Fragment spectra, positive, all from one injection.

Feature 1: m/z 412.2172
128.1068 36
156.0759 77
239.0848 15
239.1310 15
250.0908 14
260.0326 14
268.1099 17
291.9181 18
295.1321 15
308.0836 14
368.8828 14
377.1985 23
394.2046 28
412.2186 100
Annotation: Formula C24H27F2N3O ([M+H]+), rings plus double bonds: 12. No structure assigned. Elutes at 1.7 min.
Peak assignments: 412.2186 C24H28F2N3O+ precursor; 394.2046 C24H26F2N3+; 377.1985 C24H26FN2O+; 295.1321 C20H17F2+; 239.0848 C16H12FO+; 128.1068 C7H14NO+

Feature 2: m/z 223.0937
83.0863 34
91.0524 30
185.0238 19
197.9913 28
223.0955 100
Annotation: Composition C10H16NaO4+; not identified further. Elutes at 2.0 min.
Peak assignments: 223.0955 C10H16NaO4+ precursor; 83.0863 C6H11+

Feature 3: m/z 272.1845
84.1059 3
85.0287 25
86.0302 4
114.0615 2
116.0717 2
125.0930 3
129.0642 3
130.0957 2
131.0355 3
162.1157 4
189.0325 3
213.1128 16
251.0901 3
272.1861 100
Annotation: Lipid: CAR 7:1 (C14H25NO4, [M+H]+). The chain is known only by its carbons and double bonds. Elutes at 2.8 min.
Peak assignments: 272.1861 C14H26NO4+ precursor; 213.1128 C11H17O4+; 131.0355 C5H7O4+; 116.0717 C5H10NO2+; 85.0287 C4H5O2+

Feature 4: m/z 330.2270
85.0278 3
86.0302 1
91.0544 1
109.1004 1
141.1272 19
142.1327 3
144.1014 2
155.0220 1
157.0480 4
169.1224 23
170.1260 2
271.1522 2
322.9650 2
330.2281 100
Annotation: Composition C17H32NO5+; not identified further. Elutes at 3.3 min.
Peak assignments: 330.2281 C17H32NO5+ precursor; 271.1522 C14H23O5+; 169.1224 C10H17O2+; 157.0480 C7H9O4+; 144.1014 C7H14NO2+; 141.1272 C9H17O+; 109.1004 C8H13+; 91.0544 C7H7+; 85.0278 C4H5O2+

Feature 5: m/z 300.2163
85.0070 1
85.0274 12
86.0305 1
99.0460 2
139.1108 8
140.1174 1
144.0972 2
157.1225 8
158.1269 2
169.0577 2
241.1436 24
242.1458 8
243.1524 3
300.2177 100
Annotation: Composition C16H30NO4+; not identified further. Elutes at 3.8 min.
Peak assignments: 300.2177 C16H30NO4+ precursor; 241.1436 C13H21O4+; 157.1225 C9H17O2+; 139.1108 C9H15O+; 99.0460 C5H7O2+; 85.0274 C4H5O2+

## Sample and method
Species: Homo sapiens
Instrument: maXis
Run details: material: skin swab, armpit; clinical group: healthy; time: Week 5; method: reverse phase C18, positive ESI, Maxis Impact II
Study: Lululemon clothes study
Repository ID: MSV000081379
